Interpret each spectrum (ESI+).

{"spectrum_id": "S1", "parent_mz": 209.1176, "charge_state": "1+", "peaks": [[79.0545,28,"C6H7+"],[107.0858,36,"C8H11+"],[121.0653,29,"C8H9O+"],[131.0859,100,"C10H11+"],[145.1015,44,"C11H13+"],[149.0599,37,"C9H9O2+"],[149.0964,73,"C10H13O+"],[163.1118,38,"C11H15O+"],[191.1071,36,"C12H15O2+"],[209.1176,51,"C12H17O3+ precursor"]]}
-> Composition C12H17O3+; not identified further. Retention 150 s.

{"spectrum_id": "S2", "parent_mz": 302.2078, "charge_state": "1+", "peaks": [[86.0966,71,"C5H12N+"],[90.9767,8],[91.8884,6],[120.0809,5,"C8H10N+"],[132.1021,24,"C6H14NO2+"],[143.1183,100,"C7H15N2O+"],[171.1131,35,"C8H15N2O2+"],[177.9298,6],[180.1021,14],[223.2396,6]]}
-> C14H28N3O4+; most likely C14H27N3O4 as [M+H]+. No structure assigned. Retention 153 s.
Possible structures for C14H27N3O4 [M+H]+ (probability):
- 0.07 Gly-Ile-Ile, CCC(C)C(NC(=O)C(NC(=O)CN)C(C)CC)C(=O)O
- 0.04 Gly-Leu-Ile, CCC(C)C(NC(=O)C(CC(C)C)NC(=O)CN)C(=O)O
- 0.03 Gly-Ile-Leu, CCC(C)C(NC(=O)CN)C(=O)NC(CC(C)C)C(=O)O
- 0.86 other

{"spectrum_id": "S3", "parent_mz": 520.3343, "charge_state": "1+", "peaks": [[70.0656,12],[72.0811,8],[86.0421,8],[86.0967,10],[87.0441,10,"C4H7O2+"],[89.0598,100,"C4H9O2+ (piece *CCOCCO)"],[133.0863,67,"C6H13O3+ (piece *CCOCCOCCO)"],[134.0895,14],[177.1125,12,"C8H17O4+ (piece *CCOCCOCCOCCO)"],[423.0917,9]]}
-> undecaethylene glycol, OCCOCCOCCOCCOCCOCCOCCOCCOCCOCCOCCO; C22H46O12, [M+NH4]+. No standard was run. Class: Organooxygen compounds. Retention 160 s.
Possible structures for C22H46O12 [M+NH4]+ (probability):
- 0.91 undecaethylene glycol, OCCOCCOCCOCCOCCOCCOCCOCCOCCOCCOCCO
- 0.09 other

{"spectrum_id": "S4", "parent_mz": 210.1128, "charge_state": "1+", "peaks": [[80.9481,38],[87.0441,29,"C4H7O2+"],[123.0810,9,"C8H11O+"],[124.0760,100,"C7H10NO+"],[146.0307,9],[164.1075,27,"C10H14NO+"],[167.1548,12],[192.1023,22,"C11H14NO2+"],[194.1187,12],[210.1129,67,"C11H16NO3+ precursor"]]}
-> Composition C11H16NO3+; not identified further. Retention 172 s.

{"spectrum_id": "S5", "parent_mz": 307.1656, "charge_state": "1+", "peaks": [[124.0761,28,"C7H10NO+"],[126.0917,5,"C7H12NO+"],[136.0762,14,"C8H10NO+"],[138.0918,33,"C8H12NO+"],[152.0710,19,"C8H10NO2+"],[164.0708,100,"C9H10NO2+"],[165.0743,11],[166.0865,18,"C9H12NO2+"],[182.0816,23,"C9H12NO3+"],[184.0973,11,"C9H14NO3+"]]}
-> Composition C16H23N2O4+; not identified further. Retention 173 s.

{"spectrum_id": "S6", "parent_mz": 293.1863, "charge_state": "1+", "peaks": [[80.9481,3],[86.0966,21,"C5H12N+"],[90.9767,14],[120.0811,100,"C8H10N+"],[121.0846,5],[146.1179,35,"C7H16NO2+"],[147.1214,2],[158.9644,4],[233.1654,3],[293.1870,5,"C16H25N2O3+ precursor"]]}
-> C16H25N2O3+; most likely C16H24N2O3 as [M+H]+. No structure assigned. Class: Carboxylic acids and derivatives. Retention 182 s.
Possible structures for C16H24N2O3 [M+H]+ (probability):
- 0.46 COC(=O)C(CC(C)C)NC(=O)C(N)Cc1ccccc1
- 0.07 COC(=O)C(Cc1ccccc1)NC(=O)C(N)CC(C)C
- 0.03 CCC(C)C(NC(=O)C(N)Cc1ccccc1)C(=O)OC (in silico)
- 0.44 other

{"spectrum_id": "S7", "parent_mz": 475.2923, "charge_state": "1+", "peaks": [[70.0655,68,"C4H8N+"],[72.0811,14,"C4H10N+"],[120.0811,24,"C8H10N+"],[186.0570,4],[219.1497,12,"C13H19N2O+"],[229.1549,100,"C11H21N2O3+"],[230.1584,12],[334.2815,3],[380.7591,3],[446.0430,3]]}
-> C25H39N4O5+; most likely C25H38N4O5 as [M+H]+. No structure assigned. Class: Polypeptides. Retention 183 s.
Possible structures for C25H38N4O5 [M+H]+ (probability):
- 0.08 CCC(C)C(NC(=O)C1CCCN1C(=O)C(Cc1ccccc1)NC(=O)C(N)C(C)C)C(=O)O (in silico)
- 0.07 CC(C)CC(NC(=O)C1CCCN1C(=O)C(Cc1ccccc1)NC(=O)C(N)C(C)C)C(=O)O (in silico)
- 0.85 other

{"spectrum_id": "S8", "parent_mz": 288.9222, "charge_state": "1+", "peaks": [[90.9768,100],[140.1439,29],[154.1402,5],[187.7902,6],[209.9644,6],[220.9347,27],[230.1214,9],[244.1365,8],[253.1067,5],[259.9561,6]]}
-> Unknown. Retention 187 s.

{"spectrum_id": "S9", "parent_mz": 319.1656, "charge_state": "1+", "peaks": [[124.0760,4],[148.0761,94,"C9H10NO+"],[149.0788,7],[166.0866,100,"C9H12NO2+"],[167.0899,10],[194.0818,51,"C10H12NO3+"],[195.0852,5],[273.1600,26,"C16H21N2O2+"],[274.1643,4],[301.1551,16,"C17H21N2O3+"]]}
-> C17H23N2O4+; most likely C17H22N2O4 as [M+H]+. No structure assigned. Retention 192 s.

{"spectrum_id": "S10", "parent_mz": 216.1598, "charge_state": "1+", "peaks": [[69.0703,10,"C5H9+"],[80.9481,71],[90.9768,16],[91.8899,12],[107.0856,8,"C8H11+"],[135.1171,31,"C10H15+"],[152.1434,19,"C10H18N+"],[153.1277,12,"C10H17O+"],[180.1388,13,"C11H18NO+"],[198.1495,100,"C11H20NO2+"]]}
-> Composition C11H22NO3+; not identified further. Retention 194 s.

{"spectrum_id": "S11", "parent_mz": 468.3069, "charge_state": "1+", "peaks": [[67.0547,5,"C5H7+"],[95.0604,6,"C5H7N2+"],[97.1015,6,"C7H13+"],[109.1015,6,"C8H13+"],[110.0715,81,"C5H8N3+"],[111.0749,5],[112.0872,8,"C5H10N3+"],[156.0769,51,"C6H10N3O2+"],[422.3009,16,"C23H40N3O4+"],[468.3070,100,"C24H42N3O6+ precursor"]]}
-> C24H42N3O6+; most likely C24H41N3O6 as [M+H]+. No structure assigned. Retention 197 s.

{"spectrum_id": "S12", "parent_mz": 321.1813, "charge_state": "1+", "peaks": [[83.0857,22,"C6H11+"],[108.0809,46,"C7H10N+"],[126.0918,44,"C7H12NO+"],[136.0760,22,"C8H10NO+"],[150.0916,79,"C9H12NO+"],[168.1021,100,"C9H14NO2+"],[178.0865,63,"C10H12NO2+"],[196.0972,24,"C10H14NO3+"],[275.1756,35,"C16H23N2O2+"],[303.1706,30,"C17H23N2O3+"]]}
-> C17H25N2O4+; most likely C17H24N2O4 as [M+H]+. No structure assigned. Retention 199 s.

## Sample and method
Organism: Homo sapiens
MS platform: Q Exactive
Preparation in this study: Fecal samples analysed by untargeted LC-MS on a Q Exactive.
Clinical group: inflammatory bowel disease
Material: feces
Dataset: IBD Stool Samples Metabolomics
